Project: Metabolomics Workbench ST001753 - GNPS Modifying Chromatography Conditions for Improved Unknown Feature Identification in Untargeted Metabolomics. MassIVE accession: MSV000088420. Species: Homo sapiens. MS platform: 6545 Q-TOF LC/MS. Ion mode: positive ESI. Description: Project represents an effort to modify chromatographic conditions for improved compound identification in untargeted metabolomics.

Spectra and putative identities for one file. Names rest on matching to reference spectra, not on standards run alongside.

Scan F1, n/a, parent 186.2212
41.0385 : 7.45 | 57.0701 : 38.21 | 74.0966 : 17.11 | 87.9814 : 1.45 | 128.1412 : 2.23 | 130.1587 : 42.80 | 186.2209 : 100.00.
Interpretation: The ion is C12H28N+.
Annotated peaks: m/z 41.0385 C3H5+; m/z 57.0701 C4H9+; m/z 74.0966 C4H12N+; m/z 130.1587 C8H20N+ (loss of C4H8); m/z 186.2209 precursor

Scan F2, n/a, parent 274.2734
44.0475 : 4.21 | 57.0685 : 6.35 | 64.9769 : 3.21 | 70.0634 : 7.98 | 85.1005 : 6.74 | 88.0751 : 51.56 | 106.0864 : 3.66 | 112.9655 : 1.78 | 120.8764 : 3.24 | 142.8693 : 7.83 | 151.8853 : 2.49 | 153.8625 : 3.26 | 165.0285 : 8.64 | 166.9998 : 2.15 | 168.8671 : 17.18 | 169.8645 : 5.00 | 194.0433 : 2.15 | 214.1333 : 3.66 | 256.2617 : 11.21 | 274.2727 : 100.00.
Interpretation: The ion is C16H36NO2+.
Structure candidates, most likely first: Palmitic acid, CCCCCCCCCCCCCCCC(=O)O as [M+NH4]+, p=0.30; Lauryldiethanolamine, CCCCCCCCCCCCN(CCO)CCO as [M+H]+, p=0.27; other, p=0.43
Annotated peaks: m/z 85.1005 C6H13+; m/z 88.0751 C4H10NO+; m/z 106.0864 C4H12NO2+; m/z 256.2617 C16H34NO+ (loss of H2O); m/z 274.2727 precursor

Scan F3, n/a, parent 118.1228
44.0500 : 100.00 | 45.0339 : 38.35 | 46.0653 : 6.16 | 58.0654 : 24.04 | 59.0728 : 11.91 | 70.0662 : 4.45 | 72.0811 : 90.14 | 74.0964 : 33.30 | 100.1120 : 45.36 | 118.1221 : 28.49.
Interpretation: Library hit: N,N-Diethylethanolamine; C6H15NO; [M+H]+; CCN(CC)CCO. No standard was run, so an isomer is possible.
Annotated peaks: m/z 44.0500 C2H6N+ (loss of C4H10O); m/z 45.0339 C2H5O+ (loss of C4H11N); m/z 46.0653 C2H8N+ (loss of C4H8O); m/z 58.0654 C3H8N+ (loss of C3H8O); m/z 72.0811 C4H10N+ (loss of C2H6O); m/z 74.0964 C4H12N+ (loss of C2H4O); m/z 100.1120 C6H14N+ (loss of H2O); m/z 118.1221 precursor

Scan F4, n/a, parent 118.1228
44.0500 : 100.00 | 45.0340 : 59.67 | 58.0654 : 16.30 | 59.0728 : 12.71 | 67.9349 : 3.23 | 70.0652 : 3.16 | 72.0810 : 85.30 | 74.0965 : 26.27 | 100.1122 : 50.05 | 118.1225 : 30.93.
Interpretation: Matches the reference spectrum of N,N-Diethylethanolamine. Formula C6H15NO, ion [M+H]+, structure CCN(CC)CCO.
Annotated peaks: m/z 44.0500 C2H6N+ (loss of C4H10O); m/z 45.0340 C2H5O+ (loss of C4H11N); m/z 58.0654 C3H8N+ (loss of C3H8O); m/z 70.0652 C4H8N+ (loss of C2H8O); m/z 72.0810 C4H10N+ (loss of C2H6O); m/z 74.0965 C4H12N+ (loss of C2H4O); m/z 100.1122 C6H14N+ (loss of H2O); m/z 118.1225 precursor

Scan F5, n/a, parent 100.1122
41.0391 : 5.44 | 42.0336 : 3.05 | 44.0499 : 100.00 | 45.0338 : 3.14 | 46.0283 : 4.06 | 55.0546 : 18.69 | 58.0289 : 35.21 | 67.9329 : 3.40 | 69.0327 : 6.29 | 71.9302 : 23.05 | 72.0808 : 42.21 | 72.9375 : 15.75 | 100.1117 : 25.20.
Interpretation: Ion C6H14N+, likely [M+H]+ of C6H13N; structure open.
Structure candidates for C6H13N [M+H]+, most likely first: CC1CCCCN1, p=0.13; Cyclohexylamine, NC1CCCCC1, p=0.06; 2,5-dimethylpyrrolidine, CC1CCC(C)N1, p=0.03; other, p=0.78
Annotated peaks: m/z 41.0391 C3H5+ (loss of C3H9N); m/z 44.0499 C2H6N+ (loss of C4H8); m/z 55.0546 C4H7+ (loss of C2H7N); m/z 72.0808 C4H10N+ (loss of C2H4); m/z 100.1117 precursor

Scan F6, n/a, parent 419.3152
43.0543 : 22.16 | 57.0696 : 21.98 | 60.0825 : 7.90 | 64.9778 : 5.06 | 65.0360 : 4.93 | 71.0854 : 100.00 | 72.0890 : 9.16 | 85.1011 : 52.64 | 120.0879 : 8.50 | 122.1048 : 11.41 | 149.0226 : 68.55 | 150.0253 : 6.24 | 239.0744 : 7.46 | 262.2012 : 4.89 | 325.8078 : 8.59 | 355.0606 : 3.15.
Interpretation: C26H42O4, seen as [M+H]+. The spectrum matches Bis(3,5,5-trimethylhexyl) phthalate, CC(CCOC(=O)c1ccccc1C(=O)OCCC(C)CC(C)(C)C)CC(C)(C)C (MSI level 2). Isomers are not excluded.
Annotated peaks: m/z 43.0543 C3H7+; m/z 57.0696 C4H9+; m/z 71.0854 C5H11+; m/z 85.1011 C6H13+; m/z 149.0226 C8H5O3+

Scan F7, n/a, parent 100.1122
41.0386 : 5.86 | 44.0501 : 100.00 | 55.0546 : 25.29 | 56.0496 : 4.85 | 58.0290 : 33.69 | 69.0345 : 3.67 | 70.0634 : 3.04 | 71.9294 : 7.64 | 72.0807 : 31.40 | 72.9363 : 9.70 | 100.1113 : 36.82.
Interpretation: Ion C6H14N+, likely [M+H]+ of C6H13N; structure open.
Structure candidates for C6H13N [M+H]+, most likely first: CC1CCCCN1, p=0.13; Cyclohexylamine, NC1CCCCC1, p=0.06; 2,5-dimethylpyrrolidine, CC1CCC(C)N1, p=0.03; other, p=0.78
Annotated peaks: m/z 41.0386 C3H5+ (loss of C3H9N); m/z 44.0501 C2H6N+ (loss of C4H8); m/z 55.0546 C4H7+ (loss of C2H7N); m/z 56.0496 C3H6N+ (loss of C3H8); m/z 72.0807 C4H10N+ (loss of C2H4); m/z 100.1113 precursor

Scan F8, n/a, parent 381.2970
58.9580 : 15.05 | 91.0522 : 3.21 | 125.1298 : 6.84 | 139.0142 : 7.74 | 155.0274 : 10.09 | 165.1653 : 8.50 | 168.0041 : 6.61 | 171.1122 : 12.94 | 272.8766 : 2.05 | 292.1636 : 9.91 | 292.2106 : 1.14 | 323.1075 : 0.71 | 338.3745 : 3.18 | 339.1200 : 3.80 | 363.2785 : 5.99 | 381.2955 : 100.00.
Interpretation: No confident match or formula.

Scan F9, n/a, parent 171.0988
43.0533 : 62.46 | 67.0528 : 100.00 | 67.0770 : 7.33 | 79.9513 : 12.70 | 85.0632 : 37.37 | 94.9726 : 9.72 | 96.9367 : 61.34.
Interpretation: Unknown.

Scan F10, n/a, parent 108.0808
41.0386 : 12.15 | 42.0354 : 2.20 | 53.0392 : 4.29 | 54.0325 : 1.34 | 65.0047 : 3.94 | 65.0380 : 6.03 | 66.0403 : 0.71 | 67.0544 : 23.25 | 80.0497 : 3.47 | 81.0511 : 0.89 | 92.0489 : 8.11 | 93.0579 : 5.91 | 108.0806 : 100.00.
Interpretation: Level 3: C7H9N | [M+H]+ | 2,6-Dimethylpyridine or isomer | Cc1cccc(C)n1.
Annotated peaks: m/z 41.0386 C3H5+ (loss of C4H5N); m/z 65.0380 C5H5+ (loss of C2H5N); m/z 67.0544 C5H7+ (loss of C2H3N); m/z 80.0497 C5H6N+ (loss of C2H4); m/z 92.0489 C6H6N+ (loss of CH4); m/z 93.0579 C6H7N+•; m/z 108.0806 precursor

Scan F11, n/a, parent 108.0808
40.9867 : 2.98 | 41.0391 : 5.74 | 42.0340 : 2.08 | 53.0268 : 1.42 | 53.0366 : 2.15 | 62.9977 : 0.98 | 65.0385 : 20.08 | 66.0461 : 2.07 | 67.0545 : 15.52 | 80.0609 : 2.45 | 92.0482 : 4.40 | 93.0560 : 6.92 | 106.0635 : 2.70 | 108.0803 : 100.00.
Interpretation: Neutral formula C7H9N ([M+H]+); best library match 2,6-Dimethylpyridine, SMILES Cc1cccc(C)n1.
Annotated peaks: m/z 41.0391 C3H5+ (loss of C4H5N); m/z 42.0340 C2H4N+ (loss of C5H6); m/z 65.0385 C5H5+ (loss of C2H5N); m/z 67.0545 C5H7+ (loss of C2H3N); m/z 92.0482 C6H6N+ (loss of CH4); m/z 108.0803 precursor

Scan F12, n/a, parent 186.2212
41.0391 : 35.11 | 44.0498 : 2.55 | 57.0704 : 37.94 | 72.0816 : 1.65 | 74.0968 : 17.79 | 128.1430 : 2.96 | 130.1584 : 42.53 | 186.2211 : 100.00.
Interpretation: Tentative: Tributylamine (C12H27N, [M+H]+), CCCCN(CCCC)CCCC, or a close isomer.
Annotated peaks: m/z 57.0704 C4H9+; m/z 72.0816 C4H10N+; m/z 74.0968 C4H12N+; m/z 128.1430 C8H18N+ (loss of C4H10); m/z 130.1584 C8H20N+ (loss of C4H8); m/z 186.2211 precursor

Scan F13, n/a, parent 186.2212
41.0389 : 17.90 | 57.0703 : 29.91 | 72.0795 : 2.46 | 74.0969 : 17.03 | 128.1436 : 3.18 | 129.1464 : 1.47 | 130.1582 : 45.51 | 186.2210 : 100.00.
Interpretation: The ion is C12H28N+.
Annotated peaks: m/z 41.0389 C3H5+; m/z 57.0703 C4H9+; m/z 74.0969 C4H12N+; m/z 128.1436 C8H18N+ (loss of C4H10); m/z 130.1582 C8H20N+ (loss of C4H8); m/z 186.2210 precursor

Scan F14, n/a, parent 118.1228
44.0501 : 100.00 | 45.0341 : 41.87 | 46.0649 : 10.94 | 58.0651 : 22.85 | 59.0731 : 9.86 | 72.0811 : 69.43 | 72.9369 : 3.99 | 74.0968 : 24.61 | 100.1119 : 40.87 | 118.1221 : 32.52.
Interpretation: Level 2: N,N-Diethylethanolamine | C6H15NO | [M+H]+ | CCN(CC)CCO.
Annotated peaks: m/z 44.0501 C2H6N+ (loss of C4H10O); m/z 45.0341 C2H5O+ (loss of C4H11N); m/z 46.0649 C2H8N+ (loss of C4H8O); m/z 58.0651 C3H8N+ (loss of C3H8O); m/z 72.0811 C4H10N+ (loss of C2H6O); m/z 74.0968 C4H12N+ (loss of C2H4O); m/z 100.1119 C6H14N+ (loss of H2O); m/z 118.1221 precursor

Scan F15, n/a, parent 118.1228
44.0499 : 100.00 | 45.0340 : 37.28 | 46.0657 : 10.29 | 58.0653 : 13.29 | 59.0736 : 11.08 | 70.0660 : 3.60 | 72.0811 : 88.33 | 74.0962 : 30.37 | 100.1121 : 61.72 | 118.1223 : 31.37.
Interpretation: [M+H]+, C6H15NO, CCN(CC)CCO, N,N-Diethylethanolamine [level 2].
Annotated peaks: m/z 44.0499 C2H6N+ (loss of C4H10O); m/z 45.0340 C2H5O+ (loss of C4H11N); m/z 46.0657 C2H8N+ (loss of C4H8O); m/z 58.0653 C3H8N+ (loss of C3H8O); m/z 72.0811 C4H10N+ (loss of C2H6O); m/z 74.0962 C4H12N+ (loss of C2H4O); m/z 100.1121 C6H14N+ (loss of H2O); m/z 118.1223 precursor

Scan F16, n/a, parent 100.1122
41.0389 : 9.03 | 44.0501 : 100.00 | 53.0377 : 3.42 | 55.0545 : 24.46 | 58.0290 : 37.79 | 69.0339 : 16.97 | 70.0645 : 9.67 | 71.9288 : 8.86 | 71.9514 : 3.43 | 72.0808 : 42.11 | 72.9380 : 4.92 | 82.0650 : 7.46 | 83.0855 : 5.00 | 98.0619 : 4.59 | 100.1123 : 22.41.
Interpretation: Ion C6H14N+, likely [M+H]+ of C6H13N; structure open.
Structure candidates for C6H13N [M+H]+, most likely first: CC1CCCCN1, p=0.13; Cyclohexylamine, NC1CCCCC1, p=0.06; 2,5-dimethylpyrrolidine, CC1CCC(C)N1, p=0.03; other, p=0.78
Annotated peaks: m/z 41.0389 C3H5+ (loss of C3H9N); m/z 44.0501 C2H6N+ (loss of C4H8); m/z 55.0545 C4H7+ (loss of C2H7N); m/z 70.0645 C4H8N+ (loss of C2H6); m/z 72.0808 C4H10N+ (loss of C2H4); m/z 83.0855 C6H11+ (loss of NH3); m/z 100.1123 precursor

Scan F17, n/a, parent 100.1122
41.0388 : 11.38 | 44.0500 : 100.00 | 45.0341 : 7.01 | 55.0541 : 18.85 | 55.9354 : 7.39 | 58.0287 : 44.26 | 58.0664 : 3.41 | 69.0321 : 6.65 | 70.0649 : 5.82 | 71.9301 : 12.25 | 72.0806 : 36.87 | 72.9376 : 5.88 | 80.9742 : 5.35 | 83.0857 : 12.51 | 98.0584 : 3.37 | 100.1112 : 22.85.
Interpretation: Ion C6H14N+, likely [M+H]+ of C6H13N; structure open.
Structure candidates for C6H13N [M+H]+, most likely first: CC1CCCCN1, p=0.13; Cyclohexylamine, NC1CCCCC1, p=0.06; 2,5-dimethylpyrrolidine, CC1CCC(C)N1, p=0.03; other, p=0.78
Annotated peaks: m/z 41.0388 C3H5+ (loss of C3H9N); m/z 44.0500 C2H6N+ (loss of C4H8); m/z 55.0541 C4H7+ (loss of C2H7N); m/z 70.0649 C4H8N+ (loss of C2H6); m/z 72.0806 C4H10N+ (loss of C2H4); m/z 83.0857 C6H11+ (loss of NH3); m/z 100.1112 precursor

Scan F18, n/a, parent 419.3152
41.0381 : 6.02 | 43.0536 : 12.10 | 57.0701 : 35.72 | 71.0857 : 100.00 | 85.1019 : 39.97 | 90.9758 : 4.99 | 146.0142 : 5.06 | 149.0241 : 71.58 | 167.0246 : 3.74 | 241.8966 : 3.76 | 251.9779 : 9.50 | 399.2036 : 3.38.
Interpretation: Putatively Bis(3,5,5-trimethylhexyl) phthalate (C26H42O4, [M+H]+): CC(CCOC(=O)c1ccccc1C(=O)OCCC(C)CC(C)(C)C)CC(C)(C)C No standard was run, so an isomer is possible.
Annotated peaks: m/z 43.0536 C3H7+; m/z 57.0701 C4H9+; m/z 71.0857 C5H11+; m/z 85.1019 C6H13+

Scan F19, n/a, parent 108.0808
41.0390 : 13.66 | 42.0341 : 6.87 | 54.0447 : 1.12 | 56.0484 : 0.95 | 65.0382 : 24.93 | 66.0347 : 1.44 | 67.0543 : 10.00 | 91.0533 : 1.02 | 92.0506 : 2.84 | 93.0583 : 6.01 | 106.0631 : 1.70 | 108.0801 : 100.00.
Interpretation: [M+H]+, C7H9N, Cc1cccc(C)n1, 2,6-Dimethylpyridine [level 2].
Annotated peaks: m/z 41.0390 C3H5+ (loss of C4H5N); m/z 42.0341 C2H4N+ (loss of C5H6); m/z 65.0382 C5H5+ (loss of C2H5N); m/z 67.0543 C5H7+ (loss of C2H3N); m/z 108.0801 precursor

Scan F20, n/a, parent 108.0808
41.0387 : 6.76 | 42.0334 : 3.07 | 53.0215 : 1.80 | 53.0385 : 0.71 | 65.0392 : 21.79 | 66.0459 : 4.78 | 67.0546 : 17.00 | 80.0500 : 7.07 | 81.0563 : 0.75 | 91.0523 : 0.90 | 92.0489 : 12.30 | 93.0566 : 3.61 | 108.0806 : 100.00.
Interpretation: Level 2: 2,6-Dimethylpyridine | C7H9N | [M+H]+ | Cc1cccc(C)n1.
Annotated peaks: m/z 41.0387 C3H5+ (loss of C4H5N); m/z 42.0334 C2H4N+ (loss of C5H6); m/z 65.0392 C5H5+ (loss of C2H5N); m/z 67.0546 C5H7+ (loss of C2H3N); m/z 80.0500 C5H6N+ (loss of C2H4); m/z 92.0489 C6H6N+ (loss of CH4); m/z 93.0566 C6H7N+•; m/z 108.0806 precursor

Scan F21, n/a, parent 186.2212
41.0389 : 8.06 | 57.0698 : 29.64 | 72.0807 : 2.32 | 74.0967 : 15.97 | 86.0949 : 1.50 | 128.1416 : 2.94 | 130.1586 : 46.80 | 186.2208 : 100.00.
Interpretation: The ion is C12H28N+.
Annotated peaks: m/z 41.0389 C3H5+; m/z 57.0698 C4H9+; m/z 72.0807 C4H10N+; m/z 74.0967 C4H12N+; m/z 130.1586 C8H20N+ (loss of C4H8); m/z 186.2208 precursor

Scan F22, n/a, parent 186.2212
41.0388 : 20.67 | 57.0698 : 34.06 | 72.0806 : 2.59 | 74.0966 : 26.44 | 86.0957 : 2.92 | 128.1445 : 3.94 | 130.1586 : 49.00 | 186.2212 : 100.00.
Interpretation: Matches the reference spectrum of Tributylamine. Formula C12H27N, ion [M+H]+, structure CCCCN(CCCC)CCCC.
Annotated peaks: m/z 57.0698 C4H9+ (*CCCC); m/z 72.0806 C4H10N+; m/z 74.0966 C4H12N+; m/z 86.0957 C5H12N+; m/z 130.1586 C8H20N+ (*N(CCCC)CCCC); m/z 186.2212 precursor
